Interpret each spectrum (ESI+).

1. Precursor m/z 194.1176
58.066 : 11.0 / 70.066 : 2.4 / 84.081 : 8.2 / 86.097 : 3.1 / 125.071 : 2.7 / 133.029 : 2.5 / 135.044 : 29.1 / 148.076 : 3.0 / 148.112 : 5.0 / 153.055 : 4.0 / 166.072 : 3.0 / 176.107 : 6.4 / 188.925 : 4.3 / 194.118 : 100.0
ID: Main product ions: 135.044 C8H7O2+, 58.066 C3H8N+. Ion C11H16NO2+, likely [M+H]+ of C11H15NO2; structure open. (p = 0.77). Eluted at 0.6 min.

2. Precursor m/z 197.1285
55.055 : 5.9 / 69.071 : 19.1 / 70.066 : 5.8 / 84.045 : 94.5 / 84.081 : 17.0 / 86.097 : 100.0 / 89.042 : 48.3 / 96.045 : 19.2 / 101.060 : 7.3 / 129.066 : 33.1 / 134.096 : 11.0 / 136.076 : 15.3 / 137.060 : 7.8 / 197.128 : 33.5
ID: Fragment formulas: 86.097 C5H12N+, 84.045 C4H6NO+. The ion is C10H17N2O2+. Class: Carboxylic acids and derivatives. (p = 1.00). Eluted at 0.6 min.
Possible structures (probability): Fasoracetam, O=C1CCC(C(=O)N2CCCCC2)N1 as [M+H]+ 0.30; 4-amino-5-(cyclopentylamino)-5-oxopentanoic acid, NC(CCC(=O)O)C(=O)NC1CCCC1 as [M+H-H2O]+ 0.03; other 0.67

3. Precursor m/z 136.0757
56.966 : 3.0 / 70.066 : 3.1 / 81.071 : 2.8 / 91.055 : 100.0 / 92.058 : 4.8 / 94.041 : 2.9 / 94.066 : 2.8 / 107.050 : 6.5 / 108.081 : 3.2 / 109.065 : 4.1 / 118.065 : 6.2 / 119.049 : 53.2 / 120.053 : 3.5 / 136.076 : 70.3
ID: The ion is C8H10NO+. (p = 1.00). Eluted at 0.6 min.

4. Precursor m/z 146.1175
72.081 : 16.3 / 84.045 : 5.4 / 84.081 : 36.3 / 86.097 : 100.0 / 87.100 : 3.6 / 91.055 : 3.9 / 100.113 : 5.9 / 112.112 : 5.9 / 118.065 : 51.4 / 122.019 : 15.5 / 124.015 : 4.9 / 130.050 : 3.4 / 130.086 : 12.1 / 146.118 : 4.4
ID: Peaks explained: 86.097 C5H12N+, 84.081 C5H10N+, 72.081 C4H10N+. The ion is C7H16NO2+. Class: Carboxylic acids and derivatives. (p = 1.00). Eluted at 0.8 min.

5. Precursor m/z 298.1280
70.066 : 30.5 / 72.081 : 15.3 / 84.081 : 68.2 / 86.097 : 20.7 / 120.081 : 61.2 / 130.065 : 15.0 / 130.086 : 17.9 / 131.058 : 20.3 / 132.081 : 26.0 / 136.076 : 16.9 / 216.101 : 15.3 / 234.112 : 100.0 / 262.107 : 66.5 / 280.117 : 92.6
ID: Assigned ions: 280.117 C14H18NO5+, 262.107 C14H16NO4+, 234.112 C13H16NO3+, 84.081 C5H10N+. Ion C14H20NO6+, likely [M+H]+ of C14H19NO6; structure open. (p = 0.94). Eluted at 0.6 min.
Possible structures for C14H19NO6 [M+H]+ (probability): O=C(O)C(Cc1ccccc1)NCC1(O)OCC(O)C1O 0.25; O=C(O)C(Cc1ccccc1)NCC(=O)C(O)C(O)CO 0.09; other 0.66

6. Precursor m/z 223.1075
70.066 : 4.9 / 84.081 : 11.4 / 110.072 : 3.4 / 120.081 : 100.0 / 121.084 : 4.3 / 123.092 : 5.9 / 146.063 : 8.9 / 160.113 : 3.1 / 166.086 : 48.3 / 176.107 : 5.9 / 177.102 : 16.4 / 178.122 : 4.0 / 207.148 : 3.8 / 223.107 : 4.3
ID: Assigned ions: 177.102 C10H13N2O+, 166.086 C9H12NO2+, 120.081 C8H10N+, 84.081 C5H10N+, 70.066 C4H8N+. Tentative: Glycyl-L-phenylalanine (C11H14N2O3, [M+H]+), NCC(=O)NC(Cc1ccccc1)C(=O)O, or a close isomer. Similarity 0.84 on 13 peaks. Eluted at 0.8 min.

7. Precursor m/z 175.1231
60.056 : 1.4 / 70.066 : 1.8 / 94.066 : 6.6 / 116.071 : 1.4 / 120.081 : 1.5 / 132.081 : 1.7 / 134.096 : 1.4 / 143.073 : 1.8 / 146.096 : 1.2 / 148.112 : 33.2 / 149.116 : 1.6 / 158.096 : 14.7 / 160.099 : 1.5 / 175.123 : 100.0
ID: The ion is C11H15N2+. Possibly formed in the source. (p = 0.97). Eluted at 0.6 min.

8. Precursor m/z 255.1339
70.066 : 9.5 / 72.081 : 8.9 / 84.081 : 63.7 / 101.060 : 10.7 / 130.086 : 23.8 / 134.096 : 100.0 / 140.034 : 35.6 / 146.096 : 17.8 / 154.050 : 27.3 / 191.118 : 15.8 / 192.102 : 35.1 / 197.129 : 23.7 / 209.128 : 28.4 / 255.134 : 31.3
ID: Main product ions: 192.102 C11H14NO2+, 140.034 C6H6NO3+, 134.096 C9H12N+, 84.081 C5H10N+. Ion C12H19N2O4+, likely [M+H]+ of C12H18N2O4; structure open. (p = 0.95). Eluted at 0.9 min.
Possible structures for C12H18N2O4 [M+H]+ (probability): pyrraline, NC(CCCCn1c(C=O)ccc1CO)C(=O)O 0.09; NC(CCCCn1cccc1C(=O)CO)C(=O)O (in silico) 0.05; other 0.86

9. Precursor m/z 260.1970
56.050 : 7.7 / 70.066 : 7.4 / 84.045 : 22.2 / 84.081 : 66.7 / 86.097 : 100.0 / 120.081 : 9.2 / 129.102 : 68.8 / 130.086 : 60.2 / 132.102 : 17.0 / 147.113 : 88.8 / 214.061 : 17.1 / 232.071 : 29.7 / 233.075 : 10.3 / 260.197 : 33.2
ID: Peaks explained: 147.113 C6H15N2O2+, 129.102 C6H13N2O+, 86.097 C5H12N+, 84.081 C5H10N+. Ion C12H26N3O3+, likely [M+H]+ of C12H25N3O3; structure open. (p = 0.97). Eluted at 1.1 min.

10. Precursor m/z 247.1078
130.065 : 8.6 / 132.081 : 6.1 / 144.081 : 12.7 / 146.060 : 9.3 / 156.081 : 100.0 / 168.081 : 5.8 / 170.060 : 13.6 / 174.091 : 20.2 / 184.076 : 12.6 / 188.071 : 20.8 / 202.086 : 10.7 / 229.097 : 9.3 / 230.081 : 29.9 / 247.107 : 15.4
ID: Fragments: 230.081 C13H12NO3+, 188.071 C11H10NO2+, 174.091 C11H12NO+, 156.081 C11H10N+. Ion C13H15N2O3+, likely [M+H]+ of C13H14N2O3; structure open. (p = 0.95). Eluted at 1.3 min.
Possible structures for C13H14N2O3 [M+H]+ (probability): O=C(O)C1Cc2c([nH]c3ccccc23)C(CO)N1 0.43; 2-amino-5-(1H-indol-3-yl)-4-oxopentanoic acid, NC(CC(=O)Cc1c[nH]c2ccccc12)C(=O)O 0.04; other 0.53

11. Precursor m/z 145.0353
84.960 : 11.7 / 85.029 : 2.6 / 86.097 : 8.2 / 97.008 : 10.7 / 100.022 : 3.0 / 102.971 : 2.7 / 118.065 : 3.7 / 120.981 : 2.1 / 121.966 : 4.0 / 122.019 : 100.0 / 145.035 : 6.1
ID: No confident match or formula. Eluted at 1.9 min.

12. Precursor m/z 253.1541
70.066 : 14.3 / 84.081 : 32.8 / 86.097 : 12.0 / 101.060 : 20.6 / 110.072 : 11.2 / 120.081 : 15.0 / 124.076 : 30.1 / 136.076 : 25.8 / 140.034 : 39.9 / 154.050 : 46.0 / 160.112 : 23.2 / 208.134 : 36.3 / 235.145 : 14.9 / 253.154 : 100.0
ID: Fragments: 154.050 C7H8NO3+, 140.034 C6H6NO3+. Ion formula probably C13H21N2O3+. (p = 0.57). Eluted at 1.0 min.

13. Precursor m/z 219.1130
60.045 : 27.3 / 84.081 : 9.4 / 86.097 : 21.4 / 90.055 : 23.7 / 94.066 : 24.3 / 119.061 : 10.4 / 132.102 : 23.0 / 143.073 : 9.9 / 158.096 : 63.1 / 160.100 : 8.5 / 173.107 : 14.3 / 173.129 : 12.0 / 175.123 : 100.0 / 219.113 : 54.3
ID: Peaks explained: 175.123 C11H15N2+, 173.107 C11H13N2+, 158.096 C11H12N+, 94.066 C6H8N+, 90.055 C3H8NO2+, 60.045 C2H6NO+. Ion C12H15N2O2+, likely [M+H]+ of C12H14N2O2; structure open. (p = 0.77). Eluted at 0.6 min.

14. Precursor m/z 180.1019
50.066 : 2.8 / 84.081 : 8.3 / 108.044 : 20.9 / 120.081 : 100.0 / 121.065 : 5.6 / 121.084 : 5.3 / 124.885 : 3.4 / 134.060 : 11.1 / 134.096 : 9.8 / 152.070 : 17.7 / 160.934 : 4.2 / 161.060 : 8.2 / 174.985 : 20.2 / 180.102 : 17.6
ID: Main product ions: 152.070 C8H10NO2+, 120.081 C8H10N+, 108.044 C6H6NO+. Ion C10H14NO2+, likely [M+H]+ of C10H13NO2; structure open. (p = 0.93). Eluted at 1.2 min.

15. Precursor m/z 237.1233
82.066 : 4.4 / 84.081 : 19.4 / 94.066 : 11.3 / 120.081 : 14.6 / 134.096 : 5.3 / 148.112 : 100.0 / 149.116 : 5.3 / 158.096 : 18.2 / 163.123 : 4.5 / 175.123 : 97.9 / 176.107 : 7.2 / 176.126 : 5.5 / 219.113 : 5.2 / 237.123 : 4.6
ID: Fragments: 175.123 C11H15N2+, 148.112 C10H14N+, 84.081 C5H10N+. The ion is C12H17N2O3+. (p = 1.00). Eluted at 0.7 min.
Possible structures for C12H18N2O4 [M+H-H2O]+ (probability): pyrraline, NC(CCCCn1c(C=O)ccc1CO)C(=O)O 0.25; other 0.75

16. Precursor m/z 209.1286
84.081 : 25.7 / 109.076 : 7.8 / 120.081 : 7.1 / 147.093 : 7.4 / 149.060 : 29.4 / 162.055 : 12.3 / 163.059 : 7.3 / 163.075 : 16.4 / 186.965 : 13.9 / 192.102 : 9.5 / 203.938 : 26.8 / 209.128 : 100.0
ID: Assigned ions: 192.102 C11H14NO2+, 163.075 C10H11O2+, 149.060 C9H9O2+, 84.081 C5H10N+. The ion is C11H17N2O2+. (p = 0.94). Eluted at 1.0 min.

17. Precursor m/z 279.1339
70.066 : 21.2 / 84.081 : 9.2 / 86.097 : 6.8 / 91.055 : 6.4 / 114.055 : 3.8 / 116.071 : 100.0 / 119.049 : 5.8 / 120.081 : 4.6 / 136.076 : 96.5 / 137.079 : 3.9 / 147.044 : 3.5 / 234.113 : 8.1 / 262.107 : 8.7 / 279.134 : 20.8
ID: Diagnostic: 136.076 tyrosine immonium. C14H18N2O4, seen as [M+H]+. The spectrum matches tyrosyl-proline, c1cc(CC(N)C(=O)N2CCCC2C(=O)O)ccc1O (MSI level 2). Class: Organic acids and derivatives / Carboxylic acids and derivatives. Eluted at 0.6 min.

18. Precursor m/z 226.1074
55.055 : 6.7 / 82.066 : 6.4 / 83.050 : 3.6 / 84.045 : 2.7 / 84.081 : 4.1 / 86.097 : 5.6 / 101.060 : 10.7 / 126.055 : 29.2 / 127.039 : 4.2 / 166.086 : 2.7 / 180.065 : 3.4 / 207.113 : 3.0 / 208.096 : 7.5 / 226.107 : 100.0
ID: Fragment formulas: 208.096 C11H14NO3+, 126.055 C6H8NO2+, 101.060 C5H9O2+. Ion C11H16NO4+, likely [M+H]+ of C11H15NO4; structure open. (p = 0.91). Eluted at 0.6 min.
Possible structures for C11H15NO4 [M+H]+ (probability): 5-(3-hydroxy-2-methyl-4-oxo-1-pyridinyl)pentanoic acid, Cc1c(O)c(=O)ccn1CCCCC(=O)O 0.17; Cc1cc(O)cc(=O)n1CCCCC(=O)O (in silico) 0.06; other 0.77

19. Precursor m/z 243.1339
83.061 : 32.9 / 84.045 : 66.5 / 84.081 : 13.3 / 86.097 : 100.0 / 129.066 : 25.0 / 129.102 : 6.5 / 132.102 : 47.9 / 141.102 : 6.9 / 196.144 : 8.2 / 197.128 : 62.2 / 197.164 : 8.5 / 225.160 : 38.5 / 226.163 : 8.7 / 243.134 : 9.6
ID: Fragments: 197.128 C10H17N2O2+, 86.097 C5H12N+, 84.045 C4H6NO+. The ion is C11H19N2O4+. Class: Carboxylic acids and derivatives. (p = 1.00). Eluted at 0.6 min.

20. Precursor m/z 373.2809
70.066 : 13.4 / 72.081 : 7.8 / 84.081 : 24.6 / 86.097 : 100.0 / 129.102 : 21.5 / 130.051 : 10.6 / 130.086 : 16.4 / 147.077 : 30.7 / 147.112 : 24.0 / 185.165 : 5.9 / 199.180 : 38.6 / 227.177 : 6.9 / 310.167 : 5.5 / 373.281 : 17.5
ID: Diagnostic: 86.097 leucine/isoleucine immonium. C18H36N4O4, [M+H]+: isoleucylisoleucyllysine or an isomer (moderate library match). CCC(C)C(N)C(=O)NC(C(=O)NC(CCCCN)C(=O)O)C(C)CC. Compound class: Organic Polymers > Polypeptides. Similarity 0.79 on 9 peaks. Eluted at 1.1 min.

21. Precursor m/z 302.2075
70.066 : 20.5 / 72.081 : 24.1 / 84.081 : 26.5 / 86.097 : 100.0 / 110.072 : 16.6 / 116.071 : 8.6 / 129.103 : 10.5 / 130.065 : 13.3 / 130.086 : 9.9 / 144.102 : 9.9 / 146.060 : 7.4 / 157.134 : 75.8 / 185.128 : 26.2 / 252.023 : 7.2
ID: Assigned ions: 157.134 C8H17N2O+, 86.097 C5H12N+, 84.081 C5H10N+. Ion C14H28N3O4+, likely [M+H]+ of C14H27N3O4; structure open. (p = 0.97). Eluted at 1.9 min.
Possible structures for C14H27N3O4 [M+H]+ (probability): Ala-Ile-Val, CCC(C)C(NC(=O)C(C)N)C(=O)NC(C(=O)O)C(C)C 0.10; Ala-Leu-Val, CC(C)CC(NC(=O)C(C)N)C(=O)NC(C(=O)O)C(C)C 0.05; other 0.85

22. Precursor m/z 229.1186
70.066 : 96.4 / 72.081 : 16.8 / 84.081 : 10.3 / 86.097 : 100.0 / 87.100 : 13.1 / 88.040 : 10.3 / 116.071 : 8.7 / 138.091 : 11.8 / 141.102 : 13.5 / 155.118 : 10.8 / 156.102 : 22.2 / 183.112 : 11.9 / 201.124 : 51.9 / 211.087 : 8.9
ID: The ion is C10H17N2O4+. (p = 1.00). Eluted at 2.0 min.
Possible structures (probability): CC(C)CC1NC(=O)C(CC(=O)O)NC1=O as [M+H]+ 0.10; Asp-Ile, CCC(C)C(NC(=O)C(N)CC(=O)O)C(=O)O as [M+H-H2O]+ 0.05; aspartylleucine, CC(C)CC(NC(=O)C(N)CC(=O)O)C(=O)O as [M+H-H2O]+ 0.04; other 0.81

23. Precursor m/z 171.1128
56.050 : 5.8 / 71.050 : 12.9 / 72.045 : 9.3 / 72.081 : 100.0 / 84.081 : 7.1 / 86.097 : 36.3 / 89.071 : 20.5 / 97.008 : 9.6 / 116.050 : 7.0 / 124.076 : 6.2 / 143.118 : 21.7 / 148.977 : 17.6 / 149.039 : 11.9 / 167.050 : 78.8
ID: Fragments: 86.097 C5H12N+, 72.081 C4H10N+. The ion is C8H15N2O2+. (p = 0.92). Eluted at 1.1 min.
Possible structures for C8H14N2O2 [M+H]+ (probability): 2-methyl-5-propan-2-yl-2,5-dihydropyrazine-3,6-diol, CC1N=C(O)C(C(C)C)N=C1O 0.13; other 0.87

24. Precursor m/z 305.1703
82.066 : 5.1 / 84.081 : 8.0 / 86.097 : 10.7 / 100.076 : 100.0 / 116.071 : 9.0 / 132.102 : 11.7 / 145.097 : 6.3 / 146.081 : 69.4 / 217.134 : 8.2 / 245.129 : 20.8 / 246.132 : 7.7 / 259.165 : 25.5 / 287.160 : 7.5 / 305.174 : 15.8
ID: Assigned ions: 259.165 C12H23N2O4+, 146.081 C6H12NO3+, 132.102 C6H14NO2+, 100.076 C5H10NO+. Ion C13H25N2O6+, likely [M+H]+ of C13H24N2O6; structure open. Class: Carboxylic acids and derivatives. (p = 0.98). Eluted at 0.9 min.
Possible structures for C13H24N2O6 [M+H]+ (probability): CCC(C)C(NC(=O)C(NC(C)C(=O)O)C(C)O)C(=O)O (in silico) 0.05; CCC(C)C(NC(=O)C(C)NC(C(=O)O)C(C)O)C(=O)O (in silico) 0.05; other 0.90

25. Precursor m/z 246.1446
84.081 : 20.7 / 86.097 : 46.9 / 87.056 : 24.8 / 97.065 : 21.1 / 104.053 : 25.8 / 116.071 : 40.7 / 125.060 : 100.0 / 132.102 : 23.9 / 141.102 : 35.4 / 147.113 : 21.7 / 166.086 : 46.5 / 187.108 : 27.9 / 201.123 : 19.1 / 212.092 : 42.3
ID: Assigned ions: 125.060 C7H9O2+, 86.097 C5H12N+. Ion C10H20N3O4+, likely [M+H]+ of C10H19N3O4; structure open. Class: Carboxylic acids and derivatives. (p = 0.99). Eluted at 0.5 min.

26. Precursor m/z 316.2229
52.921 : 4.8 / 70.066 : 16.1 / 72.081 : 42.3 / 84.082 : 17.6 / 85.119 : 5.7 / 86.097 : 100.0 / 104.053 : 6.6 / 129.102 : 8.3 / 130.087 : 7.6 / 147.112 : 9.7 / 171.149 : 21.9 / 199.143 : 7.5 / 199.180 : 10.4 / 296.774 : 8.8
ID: Fragments: 86.097 C5H12N+, 72.081 C4H10N+. Ion C15H30N3O4+, likely [M+H]+ of C15H29N3O4; structure open. (p = 0.97). Eluted at 1.6 min.
Possible structures for C15H29N3O4 [M+H]+ (probability): CC(C)C(N)C(=O)NC(C(=O)NC(C(=O)O)C(C)C)C(C)C 0.25; other 0.75

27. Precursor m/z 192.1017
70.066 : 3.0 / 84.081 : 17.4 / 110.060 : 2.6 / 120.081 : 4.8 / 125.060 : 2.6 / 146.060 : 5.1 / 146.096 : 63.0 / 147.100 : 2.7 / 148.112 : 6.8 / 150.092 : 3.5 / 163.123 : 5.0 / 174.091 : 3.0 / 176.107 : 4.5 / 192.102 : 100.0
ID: Peaks explained: 148.112 C10H14N+, 146.096 C10H12N+, 84.081 C5H10N+. The ion is C11H14NO2+. (p = 0.99). Eluted at 0.7 min.

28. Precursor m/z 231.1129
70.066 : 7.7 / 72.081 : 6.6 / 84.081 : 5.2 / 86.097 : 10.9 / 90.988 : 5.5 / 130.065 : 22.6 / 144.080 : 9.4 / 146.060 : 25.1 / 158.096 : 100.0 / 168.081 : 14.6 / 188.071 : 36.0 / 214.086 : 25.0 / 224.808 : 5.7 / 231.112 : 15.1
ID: Peaks explained: 188.071 C11H10NO2+, 158.096 C11H12N+. Neutral formula C13H14N2O2 ([M+H]+); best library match Tetrahydroharman-3-carboxylic acid, SMILES CC1NC(C(=O)O)Cc2c1[nH]c1ccccc21. Belongs to Alkaloids and derivatives > Harmala alkaloids. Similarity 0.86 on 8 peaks. Eluted at 1.8 min.

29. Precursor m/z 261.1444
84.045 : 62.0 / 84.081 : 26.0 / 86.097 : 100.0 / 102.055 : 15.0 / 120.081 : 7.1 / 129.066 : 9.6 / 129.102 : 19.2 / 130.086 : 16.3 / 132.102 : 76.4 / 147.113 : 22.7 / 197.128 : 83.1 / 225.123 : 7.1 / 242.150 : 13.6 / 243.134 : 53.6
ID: Assigned ions: 197.128 C10H17N2O2+, 86.097 C5H12N+. Ion C11H21N2O5+, likely [M+H]+ of C11H20N2O5; structure open. Class: Carboxylic acids and derivatives. (p = 0.99). Eluted at 0.6 min.
Possible structures for C11H20N2O5 [M+H]+ (probability): Glu-Leu, CC(C)CC(NC(=O)C(N)CCC(=O)O)C(=O)O 0.19; glutamylisoleucine, CCC(C)C(NC(=O)C(N)CCC(=O)O)C(=O)O 0.10; other 0.71

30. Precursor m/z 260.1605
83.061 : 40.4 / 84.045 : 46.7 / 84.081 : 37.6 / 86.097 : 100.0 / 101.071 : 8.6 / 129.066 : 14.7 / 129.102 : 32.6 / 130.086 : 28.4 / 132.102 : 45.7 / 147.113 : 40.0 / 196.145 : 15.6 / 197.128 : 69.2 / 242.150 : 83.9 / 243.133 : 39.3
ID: Fragment formulas: 242.150 C11H20N3O3+, 197.128 C10H17N2O2+, 86.097 C5H12N+, 84.045 C4H6NO+. Ion C11H22N3O4+, likely [M+H]+ of C11H21N3O4; structure open. Class: Carboxylic acids and derivatives. (p = 0.95). Eluted at 0.5 min.
Possible structures for C11H21N3O4 [M+H]+ (probability): Gln-Ile, CCC(C)C(NC(=O)C(N)CCC(N)=O)C(=O)O 0.10; Gln-Leu, CC(C)CC(NC(=O)C(N)CCC(N)=O)C(=O)O 0.06; other 0.84

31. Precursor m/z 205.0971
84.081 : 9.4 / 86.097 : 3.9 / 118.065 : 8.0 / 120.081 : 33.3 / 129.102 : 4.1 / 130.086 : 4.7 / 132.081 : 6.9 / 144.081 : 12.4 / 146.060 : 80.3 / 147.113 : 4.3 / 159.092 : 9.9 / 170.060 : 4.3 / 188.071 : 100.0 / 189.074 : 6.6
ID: Fragment formulas: 188.071 C11H10NO2+, 159.092 C10H11N2+, 146.060 C9H8NO+, 144.081 C10H10N+, 132.081 C9H10N+, 118.065 C8H8N+. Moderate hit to Tryptophan, NC(Cc1c[nH]c2ccccc12)C(=O)O; C11H12N2O2 as [M+H]+. The formula is firmer than the structure. Alternative with the same formula: O=C(O)CNCc1c[nH]c2ccccc12. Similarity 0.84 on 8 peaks. Eluted at 0.8 min.

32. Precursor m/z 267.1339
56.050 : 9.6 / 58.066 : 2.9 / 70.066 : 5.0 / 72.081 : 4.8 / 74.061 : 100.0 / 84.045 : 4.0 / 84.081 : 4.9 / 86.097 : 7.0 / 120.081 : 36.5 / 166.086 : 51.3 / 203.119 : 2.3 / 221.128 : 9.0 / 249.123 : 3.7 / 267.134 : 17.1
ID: Peaks explained: 166.086 C9H12NO2+, 120.081 C8H10N+, 74.061 C3H8NO+, 56.050 C3H6N+. Putatively H-Thr-Phe-OH (C13H18N2O4, [M+H]+): CC(O)C(N)C(=O)NC(Cc1ccccc1)C(=O)O. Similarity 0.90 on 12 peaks. Eluted at 0.9 min.

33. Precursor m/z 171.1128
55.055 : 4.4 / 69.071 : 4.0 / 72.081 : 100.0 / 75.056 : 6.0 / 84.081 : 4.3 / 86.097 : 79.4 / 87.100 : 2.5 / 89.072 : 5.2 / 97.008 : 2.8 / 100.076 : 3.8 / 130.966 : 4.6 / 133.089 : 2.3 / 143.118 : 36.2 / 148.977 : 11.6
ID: Main product ions: 143.118 C7H15N2O+, 86.097 C5H12N+, 72.081 C4H10N+. The ion is C8H15N2O2+. (p = 1.00). Eluted at 2.0 min.
Possible structures (probability): Gly-Ile, CCC(C)C(NC(=O)CN)C(=O)O as [M+H-H2O]+ 0.30; CCC(C)C1NC(=O)CNC1=O as [M+H]+ 0.07; Gly-Leu, CC(C)CC(NC(=O)CN)C(=O)O as [M+H-H2O]+ 0.03; other 0.60

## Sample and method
Species: Rattus norvegicus
Instrument: Q Exactive
Preparation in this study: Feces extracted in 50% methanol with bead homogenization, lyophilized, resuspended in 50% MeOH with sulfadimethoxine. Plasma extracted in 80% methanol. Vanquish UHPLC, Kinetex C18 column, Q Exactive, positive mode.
Sample: material: feces; latitude and longitude as deposited: 42.06 N, 87.67 W; strain: Sprague Dawley; time: time point 1; treatment: prebiotic diet (GOS and polydextrose); method: C18 reverse phase, positive mode, Q Exactive; extract: methanol-water methanol-water (1:1)
Project: ONR Primary - Stool and Plasma
